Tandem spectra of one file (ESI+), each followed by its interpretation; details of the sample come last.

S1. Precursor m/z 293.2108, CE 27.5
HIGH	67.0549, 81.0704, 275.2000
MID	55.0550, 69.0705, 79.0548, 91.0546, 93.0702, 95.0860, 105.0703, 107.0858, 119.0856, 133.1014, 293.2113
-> Ion formula C18H29O3+; adduct and structure open. Class: Fatty Acyls.
Annotated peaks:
  m/z 55.0550 C4H7+
  m/z 67.0549 C5H7+
  m/z 69.0705 C5H9+
  m/z 79.0548 C6H7+
  m/z 81.0704 C6H9+
  m/z 91.0546 C7H7+
  m/z 93.0702 C7H9+
  m/z 95.0860 C7H11+
  m/z 105.0703 C8H9+
  m/z 107.0858 C8H11+
  m/z 119.0856 C9H11+
  m/z 133.1014 C10H13+
  m/z 275.2000 C18H27O2+ (H2O lost)
  m/z 293.2113 C18H29O3+ precursor

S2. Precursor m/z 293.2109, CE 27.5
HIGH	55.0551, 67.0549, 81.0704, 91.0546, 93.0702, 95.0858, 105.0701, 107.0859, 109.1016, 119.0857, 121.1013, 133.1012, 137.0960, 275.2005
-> Ion formula C18H29O3+; adduct and structure open.
Annotated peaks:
  m/z 55.0551 C4H7+
  m/z 67.0549 C5H7+
  m/z 81.0704 C6H9+
  m/z 91.0546 C7H7+
  m/z 93.0702 C7H9+
  m/z 95.0858 C7H11+
  m/z 105.0701 C8H9+
  m/z 107.0859 C8H11+
  m/z 109.1016 C8H13+
  m/z 119.0857 C9H11+
  m/z 121.1013 C9H13+
  m/z 133.1012 C10H13+
  m/z 137.0960 C9H13O+
  m/z 275.2005 C18H27O2+ (H2O lost)

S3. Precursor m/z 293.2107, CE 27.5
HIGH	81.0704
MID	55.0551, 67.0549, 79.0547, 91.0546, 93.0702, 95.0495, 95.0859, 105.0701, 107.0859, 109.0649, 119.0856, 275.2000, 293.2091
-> Ion formula C18H29O3+; adduct and structure open.
Annotated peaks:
  m/z 55.0551 C4H7+
  m/z 67.0549 C5H7+
  m/z 79.0547 C6H7+
  m/z 81.0704 C6H9+
  m/z 91.0546 C7H7+
  m/z 93.0702 C7H9+
  m/z 95.0495 C6H7O+
  m/z 95.0859 C7H11+
  m/z 105.0701 C8H9+
  m/z 107.0859 C8H11+
  m/z 109.0649 C7H9O+
  m/z 119.0856 C9H11+
  m/z 275.2000 C18H27O2+ (H2O lost)
  m/z 293.2091 C18H29O3+ precursor

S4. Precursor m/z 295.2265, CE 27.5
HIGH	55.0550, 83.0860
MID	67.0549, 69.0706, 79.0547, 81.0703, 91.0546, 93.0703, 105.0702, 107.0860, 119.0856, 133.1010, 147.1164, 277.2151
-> Ion formula C18H31O3+; adduct and structure open.
Annotated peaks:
  m/z 55.0550 C4H7+
  m/z 67.0549 C5H7+
  m/z 69.0706 C5H9+
  m/z 79.0547 C6H7+
  m/z 81.0703 C6H9+
  m/z 83.0860 C6H11+
  m/z 91.0546 C7H7+
  m/z 93.0703 C7H9+
  m/z 105.0702 C8H9+
  m/z 107.0860 C8H11+
  m/z 119.0856 C9H11+
  m/z 133.1010 C10H13+
  m/z 147.1164 C11H15+

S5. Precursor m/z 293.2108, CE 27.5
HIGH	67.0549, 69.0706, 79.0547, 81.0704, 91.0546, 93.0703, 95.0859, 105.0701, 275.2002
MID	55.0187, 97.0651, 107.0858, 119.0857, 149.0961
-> C18H29O3+; most likely C18H28O3 as [M+H]+. No structure assigned. Class: Fatty Acyls.
Annotated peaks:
  m/z 55.0187 C3H3O+
  m/z 67.0549 C5H7+
  m/z 69.0706 C5H9+
  m/z 79.0547 C6H7+
  m/z 81.0704 C6H9+
  m/z 91.0546 C7H7+
  m/z 93.0703 C7H9+
  m/z 95.0859 C7H11+
  m/z 97.0651 C6H9O+
  m/z 105.0701 C8H9+
  m/z 107.0858 C8H11+
  m/z 119.0857 C9H11+
  m/z 149.0961 C10H13O+
  m/z 275.2002 C18H27O2+ (H2O lost)

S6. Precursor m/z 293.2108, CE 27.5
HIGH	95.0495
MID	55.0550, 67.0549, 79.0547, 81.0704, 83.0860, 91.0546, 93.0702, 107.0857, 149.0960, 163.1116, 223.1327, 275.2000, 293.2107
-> Ion formula C18H29O3+; adduct and structure open.
Annotated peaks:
  m/z 55.0550 C4H7+
  m/z 67.0549 C5H7+
  m/z 79.0547 C6H7+
  m/z 81.0704 C6H9+
  m/z 83.0860 C6H11+
  m/z 91.0546 C7H7+
  m/z 93.0702 C7H9+
  m/z 95.0495 C6H7O+
  m/z 107.0857 C8H11+
  m/z 149.0960 C10H13O+
  m/z 163.1116 C11H15O+
  m/z 223.1327 C13H19O3+ (C5H10 lost)
  m/z 275.2000 C18H27O2+ (H2O lost)
  m/z 293.2107 C18H29O3+ precursor

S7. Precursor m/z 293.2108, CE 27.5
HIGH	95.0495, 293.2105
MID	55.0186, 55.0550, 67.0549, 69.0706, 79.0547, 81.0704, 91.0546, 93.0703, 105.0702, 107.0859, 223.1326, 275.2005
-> Ion formula C18H29O3+; adduct and structure open.
Annotated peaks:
  m/z 55.0186 C3H3O+
  m/z 55.0550 C4H7+
  m/z 67.0549 C5H7+
  m/z 69.0706 C5H9+
  m/z 79.0547 C6H7+
  m/z 81.0704 C6H9+
  m/z 91.0546 C7H7+
  m/z 93.0703 C7H9+
  m/z 95.0495 C6H7O+
  m/z 105.0702 C8H9+
  m/z 107.0859 C8H11+
  m/z 223.1326 C13H19O3+ (C5H10 lost)
  m/z 275.2005 C18H27O2+ (H2O lost)
  m/z 293.2105 C18H29O3+ precursor

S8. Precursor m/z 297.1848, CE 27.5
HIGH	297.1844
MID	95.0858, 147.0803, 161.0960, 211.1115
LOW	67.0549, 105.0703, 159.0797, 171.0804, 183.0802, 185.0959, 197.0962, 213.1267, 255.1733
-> Ion formula C20H25O2+; adduct and structure open.
Annotated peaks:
  m/z 67.0549 C5H7+
  m/z 95.0858 C7H11+
  m/z 105.0703 C8H9+
  m/z 147.0803 C10H11O+
  m/z 159.0797 C11H11O+
  m/z 161.0960 C11H13O+
  m/z 171.0804 C12H11O+
  m/z 183.0802 C13H11O+
  m/z 185.0959 C13H13O+
  m/z 197.0962 C14H13O+
  m/z 211.1115 C15H15O+ (C5H10O lost)
  m/z 213.1267 C15H17O+ (C5H8O lost)
  m/z 297.1844 C20H25O2+ precursor

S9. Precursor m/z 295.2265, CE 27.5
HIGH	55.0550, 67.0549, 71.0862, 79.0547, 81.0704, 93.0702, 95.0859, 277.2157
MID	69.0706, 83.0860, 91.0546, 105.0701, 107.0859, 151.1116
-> Ion formula C18H31O3+; adduct and structure open.
Annotated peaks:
  m/z 55.0550 C4H7+
  m/z 67.0549 C5H7+
  m/z 69.0706 C5H9+
  m/z 71.0862 C5H11+
  m/z 79.0547 C6H7+
  m/z 81.0704 C6H9+
  m/z 83.0860 C6H11+
  m/z 91.0546 C7H7+
  m/z 93.0702 C7H9+
  m/z 95.0859 C7H11+
  m/z 105.0701 C8H9+
  m/z 107.0859 C8H11+
  m/z 151.1116 C10H15O+
  m/z 277.2157 C18H29O2+ (H2O lost)

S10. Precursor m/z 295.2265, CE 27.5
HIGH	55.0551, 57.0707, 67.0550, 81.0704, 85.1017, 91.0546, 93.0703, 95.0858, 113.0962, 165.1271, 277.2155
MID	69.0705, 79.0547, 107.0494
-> Ion formula C18H31O3+; adduct and structure open.
Annotated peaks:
  m/z 55.0551 C4H7+
  m/z 57.0707 C4H9+
  m/z 67.0550 C5H7+
  m/z 69.0705 C5H9+
  m/z 79.0547 C6H7+
  m/z 81.0704 C6H9+
  m/z 85.1017 C6H13+
  m/z 91.0546 C7H7+
  m/z 93.0703 C7H9+
  m/z 95.0858 C7H11+
  m/z 107.0494 C7H7O+
  m/z 113.0962 C7H13O+
  m/z 165.1271 C11H17O+
  m/z 277.2155 C18H29O2+ (H2O lost)

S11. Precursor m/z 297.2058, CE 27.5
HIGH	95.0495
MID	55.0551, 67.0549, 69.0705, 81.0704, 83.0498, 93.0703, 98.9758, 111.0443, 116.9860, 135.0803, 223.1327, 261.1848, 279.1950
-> Ion formula C17H29O4+; adduct and structure open.
Annotated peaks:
  m/z 55.0551 C4H7+
  m/z 67.0549 C5H7+
  m/z 69.0705 C5H9+
  m/z 81.0704 C6H9+
  m/z 83.0498 C5H7O+
  m/z 93.0703 C7H9+
  m/z 95.0495 C6H7O+
  m/z 111.0443 C6H7O2+
  m/z 135.0803 C9H11O+
  m/z 223.1327 C13H19O3+ (C4H10O lost)
  m/z 261.1848 C17H25O2+ (2 H2O lost)
  m/z 279.1950 C17H27O3+ (H2O lost)

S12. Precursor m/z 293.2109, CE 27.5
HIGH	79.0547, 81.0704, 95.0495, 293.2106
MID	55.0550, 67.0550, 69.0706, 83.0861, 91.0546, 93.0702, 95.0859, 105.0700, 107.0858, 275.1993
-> Ion formula C18H29O3+; adduct and structure open.
Annotated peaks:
  m/z 55.0550 C4H7+
  m/z 67.0550 C5H7+
  m/z 69.0706 C5H9+
  m/z 79.0547 C6H7+
  m/z 81.0704 C6H9+
  m/z 83.0861 C6H11+
  m/z 91.0546 C7H7+
  m/z 93.0702 C7H9+
  m/z 95.0495 C6H7O+
  m/z 95.0859 C7H11+
  m/z 105.0700 C8H9+
  m/z 107.0858 C8H11+
  m/z 293.2106 C18H29O3+ precursor

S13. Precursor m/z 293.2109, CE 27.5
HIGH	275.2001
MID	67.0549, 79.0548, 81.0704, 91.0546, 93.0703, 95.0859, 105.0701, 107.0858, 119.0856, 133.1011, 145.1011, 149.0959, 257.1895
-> Ion formula C18H29O3+; adduct and structure open.
Annotated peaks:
  m/z 67.0549 C5H7+
  m/z 79.0548 C6H7+
  m/z 81.0704 C6H9+
  m/z 91.0546 C7H7+
  m/z 93.0703 C7H9+
  m/z 95.0859 C7H11+
  m/z 105.0701 C8H9+
  m/z 107.0858 C8H11+
  m/z 119.0856 C9H11+
  m/z 133.1011 C10H13+
  m/z 145.1011 C11H13+
  m/z 149.0959 C10H13O+
  m/z 257.1895 C18H25O+ (2 H2O lost)
  m/z 275.2001 C18H27O2+ (H2O lost)

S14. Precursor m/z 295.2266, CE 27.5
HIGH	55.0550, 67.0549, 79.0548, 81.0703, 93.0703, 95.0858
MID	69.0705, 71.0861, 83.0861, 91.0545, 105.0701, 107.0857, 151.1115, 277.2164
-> C18H31O3+; most likely C18H30O3 as [M+H]+. No structure assigned.
Annotated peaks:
  m/z 55.0550 C4H7+
  m/z 67.0549 C5H7+
  m/z 69.0705 C5H9+
  m/z 71.0861 C5H11+
  m/z 79.0548 C6H7+
  m/z 81.0703 C6H9+
  m/z 83.0861 C6H11+
  m/z 91.0545 C7H7+
  m/z 93.0703 C7H9+
  m/z 95.0858 C7H11+
  m/z 105.0701 C8H9+
  m/z 107.0857 C8H11+
  m/z 151.1115 C10H15O+
  m/z 277.2164 C18H29O2+ (H2O lost)

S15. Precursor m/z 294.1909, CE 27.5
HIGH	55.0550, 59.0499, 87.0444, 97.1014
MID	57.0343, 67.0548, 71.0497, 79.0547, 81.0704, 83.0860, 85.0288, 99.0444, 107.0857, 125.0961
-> C13H28NO6+; most likely C13H24O6 as [M+NH4]+. No structure assigned.
Annotated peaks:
  m/z 55.0550 C4H7+
  m/z 57.0343 C3H5O+
  m/z 59.0499 C3H7O+
  m/z 67.0548 C5H7+
  m/z 71.0497 C4H7O+
  m/z 79.0547 C6H7+
  m/z 81.0704 C6H9+
  m/z 83.0860 C6H11+
  m/z 85.0288 C4H5O2+
  m/z 87.0444 C4H7O2+
  m/z 97.1014 C7H13+
  m/z 99.0444 C5H7O2+
  m/z 107.0857 C8H11+
  m/z 125.0961 C8H13O+

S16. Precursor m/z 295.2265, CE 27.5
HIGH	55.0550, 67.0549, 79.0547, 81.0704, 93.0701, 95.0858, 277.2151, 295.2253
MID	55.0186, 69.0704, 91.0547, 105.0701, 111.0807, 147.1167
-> Ion formula C18H31O3+; adduct and structure open.
Annotated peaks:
  m/z 55.0186 C3H3O+
  m/z 55.0550 C4H7+
  m/z 67.0549 C5H7+
  m/z 69.0704 C5H9+
  m/z 79.0547 C6H7+
  m/z 81.0704 C6H9+
  m/z 91.0547 C7H7+
  m/z 93.0701 C7H9+
  m/z 95.0858 C7H11+
  m/z 105.0701 C8H9+
  m/z 111.0807 C7H11O+
  m/z 147.1167 C11H15+
  m/z 295.2253 C18H31O3+ precursor

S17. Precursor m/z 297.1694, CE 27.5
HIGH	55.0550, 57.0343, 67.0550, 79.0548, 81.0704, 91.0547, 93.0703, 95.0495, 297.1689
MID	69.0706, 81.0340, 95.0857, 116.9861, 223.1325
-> Ion formula C16H25O5+; adduct and structure open.
Annotated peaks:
  m/z 55.0550 C4H7+
  m/z 57.0343 C3H5O+
  m/z 67.0550 C5H7+
  m/z 69.0706 C5H9+
  m/z 79.0548 C6H7+
  m/z 81.0340 C5H5O+
  m/z 81.0704 C6H9+
  m/z 91.0547 C7H7+
  m/z 93.0703 C7H9+
  m/z 95.0495 C6H7O+
  m/z 95.0857 C7H11+
  m/z 223.1325 C13H19O3+ (C3H6O2 lost)
  m/z 297.1689 C16H25O5+ precursor

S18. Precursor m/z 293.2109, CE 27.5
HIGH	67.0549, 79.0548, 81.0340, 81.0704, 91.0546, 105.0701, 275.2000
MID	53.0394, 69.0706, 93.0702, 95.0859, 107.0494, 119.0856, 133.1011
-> Ion formula C18H29O3+; adduct and structure open.
Annotated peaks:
  m/z 53.0394 C4H5+
  m/z 67.0549 C5H7+
  m/z 69.0706 C5H9+
  m/z 79.0548 C6H7+
  m/z 81.0340 C5H5O+
  m/z 81.0704 C6H9+
  m/z 91.0546 C7H7+
  m/z 93.0702 C7H9+
  m/z 95.0859 C7H11+
  m/z 105.0701 C8H9+
  m/z 107.0494 C7H7O+
  m/z 119.0856 C9H11+
  m/z 133.1011 C10H13+
  m/z 275.2000 C18H27O2+ (H2O lost)

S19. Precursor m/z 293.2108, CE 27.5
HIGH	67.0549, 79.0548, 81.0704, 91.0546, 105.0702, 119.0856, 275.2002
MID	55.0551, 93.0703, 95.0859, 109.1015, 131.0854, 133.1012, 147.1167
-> C18H29O3+; most likely C18H28O3 as [M+H]+. No structure assigned.
Annotated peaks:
  m/z 55.0551 C4H7+
  m/z 67.0549 C5H7+
  m/z 79.0548 C6H7+
  m/z 81.0704 C6H9+
  m/z 91.0546 C7H7+
  m/z 93.0703 C7H9+
  m/z 95.0859 C7H11+
  m/z 105.0702 C8H9+
  m/z 109.1015 C8H13+
  m/z 119.0856 C9H11+
  m/z 131.0854 C10H11+
  m/z 133.1012 C10H13+
  m/z 147.1167 C11H15+
  m/z 275.2002 C18H27O2+ (H2O lost)

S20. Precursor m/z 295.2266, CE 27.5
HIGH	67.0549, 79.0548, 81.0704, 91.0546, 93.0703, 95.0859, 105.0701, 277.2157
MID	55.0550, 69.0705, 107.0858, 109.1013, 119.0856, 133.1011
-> Ion formula C18H31O3+; adduct and structure open.
Annotated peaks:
  m/z 55.0550 C4H7+
  m/z 67.0549 C5H7+
  m/z 69.0705 C5H9+
  m/z 79.0548 C6H7+
  m/z 81.0704 C6H9+
  m/z 91.0546 C7H7+
  m/z 93.0703 C7H9+
  m/z 95.0859 C7H11+
  m/z 105.0701 C8H9+
  m/z 107.0858 C8H11+
  m/z 109.1013 C8H13+
  m/z 119.0856 C9H11+
  m/z 133.1011 C10H13+
  m/z 277.2157 C18H29O2+ (H2O lost)

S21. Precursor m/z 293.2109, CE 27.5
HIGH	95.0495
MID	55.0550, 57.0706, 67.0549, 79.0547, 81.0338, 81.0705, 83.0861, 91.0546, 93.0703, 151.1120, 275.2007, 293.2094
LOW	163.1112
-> Ion formula C18H29O3+; adduct and structure open.
Annotated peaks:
  m/z 55.0550 C4H7+
  m/z 57.0706 C4H9+
  m/z 67.0549 C5H7+
  m/z 79.0547 C6H7+
  m/z 81.0338 C5H5O+
  m/z 81.0705 C6H9+
  m/z 83.0861 C6H11+
  m/z 91.0546 C7H7+
  m/z 93.0703 C7H9+
  m/z 95.0495 C6H7O+
  m/z 151.1120 C10H15O+
  m/z 163.1112 C11H15O+
  m/z 275.2007 C18H27O2+ (H2O lost)
  m/z 293.2094 C18H29O3+ precursor

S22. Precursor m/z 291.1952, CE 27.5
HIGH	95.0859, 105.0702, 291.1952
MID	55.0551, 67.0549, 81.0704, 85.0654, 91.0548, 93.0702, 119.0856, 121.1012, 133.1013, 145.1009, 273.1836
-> Ion formula C18H27O3+; adduct and structure open.
Annotated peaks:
  m/z 55.0551 C4H7+
  m/z 67.0549 C5H7+
  m/z 81.0704 C6H9+
  m/z 85.0654 C5H9O+
  m/z 91.0548 C7H7+
  m/z 93.0702 C7H9+
  m/z 95.0859 C7H11+
  m/z 105.0702 C8H9+
  m/z 119.0856 C9H11+
  m/z 121.1012 C9H13+
  m/z 133.1013 C10H13+
  m/z 145.1009 C11H13+
  m/z 291.1952 C18H27O3+ precursor

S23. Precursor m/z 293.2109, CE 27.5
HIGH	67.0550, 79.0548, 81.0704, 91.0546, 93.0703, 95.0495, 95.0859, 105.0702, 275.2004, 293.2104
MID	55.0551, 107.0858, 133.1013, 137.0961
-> Ion formula C18H29O3+; adduct and structure open.
Annotated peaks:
  m/z 55.0551 C4H7+
  m/z 67.0550 C5H7+
  m/z 79.0548 C6H7+
  m/z 81.0704 C6H9+
  m/z 91.0546 C7H7+
  m/z 93.0703 C7H9+
  m/z 95.0495 C6H7O+
  m/z 95.0859 C7H11+
  m/z 105.0702 C8H9+
  m/z 107.0858 C8H11+
  m/z 133.1013 C10H13+
  m/z 137.0961 C9H13O+
  m/z 275.2004 C18H27O2+ (H2O lost)
  m/z 293.2104 C18H29O3+ precursor

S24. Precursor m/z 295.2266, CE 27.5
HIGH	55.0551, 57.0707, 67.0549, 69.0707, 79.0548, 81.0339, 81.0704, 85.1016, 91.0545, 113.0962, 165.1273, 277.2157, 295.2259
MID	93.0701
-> Ion formula C18H31O3+; adduct and structure open.
Possible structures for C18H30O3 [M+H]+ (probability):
  8-(5-hexylfuran-2-yl)octanoic acid, CCCCCCc1ccc(CCCCCCCC(=O)O)o1: 0.23
  other: 0.77
Annotated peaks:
  m/z 55.0551 C4H7+
  m/z 57.0707 C4H9+
  m/z 67.0549 C5H7+
  m/z 69.0707 C5H9+
  m/z 79.0548 C6H7+
  m/z 81.0339 C5H5O+
  m/z 81.0704 C6H9+
  m/z 85.1016 C6H13+
  m/z 91.0545 C7H7+
  m/z 93.0701 C7H9+
  m/z 113.0962 C7H13O+
  m/z 165.1273 C11H17O+
  m/z 277.2157 C18H29O2+ (H2O lost)
  m/z 295.2259 C18H31O3+ precursor

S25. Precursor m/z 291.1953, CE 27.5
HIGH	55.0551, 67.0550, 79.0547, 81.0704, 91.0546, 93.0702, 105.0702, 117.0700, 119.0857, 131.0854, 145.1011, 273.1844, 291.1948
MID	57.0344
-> Ion formula C18H27O3+; adduct and structure open.
Annotated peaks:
  m/z 55.0551 C4H7+
  m/z 57.0344 C3H5O+
  m/z 67.0550 C5H7+
  m/z 79.0547 C6H7+
  m/z 81.0704 C6H9+
  m/z 91.0546 C7H7+
  m/z 93.0702 C7H9+
  m/z 105.0702 C8H9+
  m/z 117.0700 C9H9+
  m/z 119.0857 C9H11+
  m/z 131.0854 C10H11+
  m/z 145.1011 C11H13+
  m/z 273.1844 C18H25O2+ (H2O lost)
  m/z 291.1948 C18H27O3+ precursor

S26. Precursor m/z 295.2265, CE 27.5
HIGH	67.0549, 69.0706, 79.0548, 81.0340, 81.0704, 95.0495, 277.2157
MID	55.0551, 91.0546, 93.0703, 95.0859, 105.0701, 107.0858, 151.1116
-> Ion formula C18H31O3+; adduct and structure open.
Annotated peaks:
  m/z 55.0551 C4H7+
  m/z 67.0549 C5H7+
  m/z 69.0706 C5H9+
  m/z 79.0548 C6H7+
  m/z 81.0340 C5H5O+
  m/z 81.0704 C6H9+
  m/z 91.0546 C7H7+
  m/z 93.0703 C7H9+
  m/z 95.0495 C6H7O+
  m/z 95.0859 C7H11+
  m/z 105.0701 C8H9+
  m/z 107.0858 C8H11+
  m/z 151.1116 C10H15O+
  m/z 277.2157 C18H29O2+ (H2O lost)

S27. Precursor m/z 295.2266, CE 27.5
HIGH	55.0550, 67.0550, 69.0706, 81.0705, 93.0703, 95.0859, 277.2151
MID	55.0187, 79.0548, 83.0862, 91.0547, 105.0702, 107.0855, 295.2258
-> Ion formula C18H31O3+; adduct and structure open.
Annotated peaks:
  m/z 55.0187 C3H3O+
  m/z 55.0550 C4H7+
  m/z 67.0550 C5H7+
  m/z 69.0706 C5H9+
  m/z 79.0548 C6H7+
  m/z 81.0705 C6H9+
  m/z 83.0862 C6H11+
  m/z 91.0547 C7H7+
  m/z 93.0703 C7H9+
  m/z 95.0859 C7H11+
  m/z 105.0702 C8H9+
  m/z 107.0855 C8H11+
  m/z 295.2258 C18H31O3+ precursor

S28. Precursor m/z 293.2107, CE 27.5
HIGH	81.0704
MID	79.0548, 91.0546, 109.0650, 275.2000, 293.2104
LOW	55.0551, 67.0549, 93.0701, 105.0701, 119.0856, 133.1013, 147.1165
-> Ion formula C18H29O3+; adduct and structure open.
Annotated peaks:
  m/z 55.0551 C4H7+
  m/z 67.0549 C5H7+
  m/z 79.0548 C6H7+
  m/z 81.0704 C6H9+
  m/z 91.0546 C7H7+
  m/z 93.0701 C7H9+
  m/z 105.0701 C8H9+
  m/z 109.0650 C7H9O+
  m/z 119.0856 C9H11+
  m/z 133.1013 C10H13+
  m/z 147.1165 C11H15+
  m/z 275.2000 C18H27O2+ (H2O lost)
  m/z 293.2104 C18H29O3+ precursor

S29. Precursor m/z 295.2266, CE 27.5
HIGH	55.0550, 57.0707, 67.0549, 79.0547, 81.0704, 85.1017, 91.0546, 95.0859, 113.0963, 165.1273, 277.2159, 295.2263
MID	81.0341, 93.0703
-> Ion formula C18H31O3+; adduct and structure open.
Possible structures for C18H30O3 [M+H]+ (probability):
  8-(5-hexylfuran-2-yl)octanoic acid, CCCCCCc1ccc(CCCCCCCC(=O)O)o1: 0.23
  other: 0.77
Annotated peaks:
  m/z 55.0550 C4H7+
  m/z 57.0707 C4H9+
  m/z 67.0549 C5H7+
  m/z 79.0547 C6H7+
  m/z 81.0341 C5H5O+
  m/z 81.0704 C6H9+
  m/z 85.1017 C6H13+
  m/z 91.0546 C7H7+
  m/z 93.0703 C7H9+
  m/z 95.0859 C7H11+
  m/z 113.0963 C7H13O+
  m/z 165.1273 C11H17O+
  m/z 277.2159 C18H29O2+ (H2O lost)
  m/z 295.2263 C18H31O3+ precursor

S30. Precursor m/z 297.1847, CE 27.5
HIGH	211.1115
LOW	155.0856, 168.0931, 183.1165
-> Ion formula C20H25O2+; adduct and structure open.
Possible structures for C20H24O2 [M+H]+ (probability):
  Cc1ccc2cc3c(cc2c1CCC(=O)C(C)C)OCC3C (in silico): 0.04
  C=Cc1c(C)c(O)cc2c(CCC(=O)C(C)C)c(C)ccc12: 0.03
  Saprirearine, C=C(C)C1CCc2c(C)ccc3c2C1(O)C(=O)C(C(C)C)=C3: 0.03
  other: 0.90
Annotated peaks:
  m/z 155.0856 C12H11+
  m/z 183.1165 C14H15+
  m/z 211.1115 C15H15O+ (C5H10O lost)

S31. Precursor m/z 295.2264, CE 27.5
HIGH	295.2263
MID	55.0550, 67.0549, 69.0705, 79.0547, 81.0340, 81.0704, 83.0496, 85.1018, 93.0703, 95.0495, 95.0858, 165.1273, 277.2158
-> Ion formula C18H31O3+; adduct and structure open.
Annotated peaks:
  m/z 55.0550 C4H7+
  m/z 67.0549 C5H7+
  m/z 69.0705 C5H9+
  m/z 79.0547 C6H7+
  m/z 81.0340 C5H5O+
  m/z 81.0704 C6H9+
  m/z 83.0496 C5H7O+
  m/z 85.1018 C6H13+
  m/z 93.0703 C7H9+
  m/z 95.0495 C6H7O+
  m/z 95.0858 C7H11+
  m/z 165.1273 C11H17O+
  m/z 277.2158 C18H29O2+ (H2O lost)
  m/z 295.2263 C18H31O3+ precursor

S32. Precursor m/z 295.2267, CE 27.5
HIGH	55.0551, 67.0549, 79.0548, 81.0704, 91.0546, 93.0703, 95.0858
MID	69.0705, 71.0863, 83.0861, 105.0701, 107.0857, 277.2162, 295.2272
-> C18H31O3+; most likely C18H30O3 as [M+H]+. No structure assigned.
Annotated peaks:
  m/z 55.0551 C4H7+
  m/z 67.0549 C5H7+
  m/z 69.0705 C5H9+
  m/z 71.0863 C5H11+
  m/z 79.0548 C6H7+
  m/z 81.0704 C6H9+
  m/z 83.0861 C6H11+
  m/z 91.0546 C7H7+
  m/z 93.0703 C7H9+
  m/z 95.0858 C7H11+
  m/z 105.0701 C8H9+
  m/z 107.0857 C8H11+
  m/z 277.2162 C18H29O2+ (H2O lost)
  m/z 295.2272 C18H31O3+ precursor

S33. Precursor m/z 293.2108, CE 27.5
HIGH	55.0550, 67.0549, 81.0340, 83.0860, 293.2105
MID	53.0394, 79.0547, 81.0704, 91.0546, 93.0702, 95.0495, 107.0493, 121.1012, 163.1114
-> Ion formula C18H29O3+; adduct and structure open.
Annotated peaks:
  m/z 53.0394 C4H5+
  m/z 55.0550 C4H7+
  m/z 67.0549 C5H7+
  m/z 79.0547 C6H7+
  m/z 81.0340 C5H5O+
  m/z 81.0704 C6H9+
  m/z 83.0860 C6H11+
  m/z 91.0546 C7H7+
  m/z 93.0702 C7H9+
  m/z 95.0495 C6H7O+
  m/z 107.0493 C7H7O+
  m/z 121.1012 C9H13+
  m/z 163.1114 C11H15O+
  m/z 293.2105 C18H29O3+ precursor

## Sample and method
Study organism: Cycas revoluta
MS platform: Q Exactive
Title: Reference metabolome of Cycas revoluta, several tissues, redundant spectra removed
